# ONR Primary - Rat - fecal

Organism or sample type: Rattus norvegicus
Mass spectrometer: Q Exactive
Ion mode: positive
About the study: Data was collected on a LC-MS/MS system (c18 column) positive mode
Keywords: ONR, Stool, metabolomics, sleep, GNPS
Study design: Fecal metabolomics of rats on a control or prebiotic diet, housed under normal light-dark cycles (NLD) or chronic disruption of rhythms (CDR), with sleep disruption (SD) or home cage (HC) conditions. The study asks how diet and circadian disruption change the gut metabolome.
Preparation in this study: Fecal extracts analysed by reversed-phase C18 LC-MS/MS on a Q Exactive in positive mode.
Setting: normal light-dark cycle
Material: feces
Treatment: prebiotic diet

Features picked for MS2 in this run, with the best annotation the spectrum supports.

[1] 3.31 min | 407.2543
84.0811 : 18.5 (C5H10N+)
129.1024 : 26.0 (C6H13N2O+)
130.0865 : 9.1 (C6H12NO2+)
147.1129 : 9.0 (C6H15N2O2+)
165.0912 : 100.0 (C10H13O2+)
225.1600 : 8.5 (C12H21N2O2+)
243.1393 : 11.1 (C16H19O2+)
243.1703 : 16.8 (C12H23N2O3+)
261.1485 : 21.8 (C16H21O3+)
407.2540 : 52.1 (C22H35N2O5+ (precursor))
Annotation: C22H35N2O5+; most likely C22H34N2O5 as [M+H]+. No structure assigned.
Possible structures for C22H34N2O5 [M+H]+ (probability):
- 0.17 Cc1c(C)c2c(c(C)c1O)CCC(C)(CCC(=O)NC(CCCCN)C(=O)O)O2 (in silico)
- 0.05 Cc1c(C)c2c(c(C)c1O)CCC(C)(CCC(=O)NCCCCC(N)C(=O)O)O2 (in silico)
- 0.78 none of these

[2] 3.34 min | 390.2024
60.0451 : 2.9
72.0812 : 26.1 (C4H10N+)
130.0653 : 100.0 (C9H8N+)
132.0807 : 9.5 (C9H10N+)
156.0810 : 15.3 (C11H10N+)
172.0972 : 19.1 (C8H14NO3+)
174.0915 : 59.5 (C11H12NO+)
175.0949 : 2.3
191.1181 : 54.3 (C11H15N2O+)
372.1907 : 5.5 (C20H26N3O4+)
Annotation: C20H28N3O5+; most likely C20H27N3O5 as [M+H]+. No structure assigned. Likely class: Indoles and derivatives.

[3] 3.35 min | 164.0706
81.0701 : 10.5 (C6H9+)
93.0700 : 10.6 (C7H9+)
100.0242 : 7.0
105.0701 : 8.8 (C8H9+)
107.0855 : 6.8
119.0860 : 8.8
121.1012 : 14.0
136.0759 : 100.0 (C8H10NO+)
147.1169 : 22.9
164.0708 : 23.3 (C9H10NO2+ (precursor))
Annotation: The ion is C9H10NO2+.

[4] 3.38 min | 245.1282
85.0399 : 30.9 (C3H5N2O+)
143.0857 : 5.1 (C11H11+)
147.0444 : 5.2 (C9H7O2+)
149.0614 : 5.0
161.0964 : 59.6 (C11H13O+)
185.1337 : 4.2
219.8124 : 3.7
245.1298 : 100.0 (C14H17N2O2+ (precursor))
Annotation: The ion is C14H17N2O2+.

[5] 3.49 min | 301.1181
148.0757 : 40.8 (C9H10NO+)
227.0826 : 9.4 (C13H11N2O2+)
227.1181 : 15.3 (C14H15N2O+)
237.1022 : 2.5
240.0897 : 6.4
255.1128 : 100.0 (C15H15N2O2+)
256.0937 : 8.7
256.1174 : 5.5
283.1076 : 7.6 (C16H15N2O3+)
301.1193 : 13.8 (C16H17N2O4+ (precursor))
Annotation: C16H17N2O4+; most likely C16H16N2O4 as [M+H]+. No structure assigned.

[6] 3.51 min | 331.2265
131.0856 : 35.9 (C10H11+)
133.1016 : 47.3 (C10H13+)
145.1011 : 38.5 (C11H13+)
171.1172 : 45.8 (C13H15+)
173.1325 : 42.3 (C13H17+)
187.1485 : 69.1 (C14H19+)
199.1479 : 33.3 (C15H19+)
285.1843 : 51.3
313.2163 : 100.0 (C21H29O2+)
331.2271 : 95.8 (C21H31O3+ (precursor))
Annotation: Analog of 9-acetyl-17-hydroxy-10,14-dimethyl-20-oxahexacyclo[11.9.0.0<2,10>.0<4,9>.0<14, 19>.0<19,21>]docosane (CC(=O)C12CCCCC1CC1C3CC4OC45CC(O)CCC5(C)C3CCC12C); mass difference -56.0626, -C4H8. Formula C21H30O3, [M+H]+. The link is tentative.

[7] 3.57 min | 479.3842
72.0811 : 52.8 (C4H10N+)
89.1078 : 3.1 (C4H13N2+)
225.8803 : 2.5
264.9039 : 2.6
444.3480 : 11.9 (C28H46NO3+)
456.1147 : 2.6
461.3730 : 16.1 (C28H49N2O3+)
462.3587 : 33.0 (C28H48NO4+)
463.3559 : 3.5
479.3848 : 100.0 (C28H51N2O4+ (precursor))
Annotation: C28H51N2O4+; most likely C28H50N2O4 as [M+H]+. No structure assigned. Likely class: Steroids and steroid derivatives.
Possible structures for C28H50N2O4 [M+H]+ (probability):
- 0.14 CC(CCC(=O)NCCCCN)C1CCC2C3C(O)C(O)C4CC(O)CCC4(C)C3CCC12C (in silico)
- 0.05 Putrescine-CA, CC(CCC(=O)NCCCCN)C1CCC2C3C(O)CC4CC(O)CCC4(C)C3CC(O)C12C
- 0.03 CC(CCC(=O)NCCCCN)C1C(O)CC2C3C(O)CC4CC(O)CCC4(C)C3CCC21C (in silico)
- 0.78 none of these

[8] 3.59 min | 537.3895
84.0811 : 100.0 (C5H10N+)
85.0849 : 6.1
129.1022 : 63.2 (C6H13N2O+)
130.0865 : 58.4 (C6H12NO2+)
147.1128 : 41.1 (C6H15N2O2+)
228.1406 : 5.4
442.2071 : 5.7
474.3092 : 5.7
501.3720 : 7.7
537.3880 : 37.6 (C30H53N2O6+ (precursor))
Annotation: C30H53N2O6+; most likely C30H52N2O6 as [M+H]+. No structure assigned. Likely class: Steroids and steroid derivatives.
Possible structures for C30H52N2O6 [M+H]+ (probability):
- 0.07 Lys-bMCA, CC(CCC(=O)NC(CCCCN)C(=O)O)C1CCC2C3C(O)C(O)C4CC(O)CCC4(C)C3CCC12C (in silico)
- 0.05 Lys-CA, CC(CCC(=O)NC(CCCCN)C(=O)O)C1CCC2C3C(O)CC4CC(O)CCC4(C)C3CC(O)C12C
- 0.88 none of these
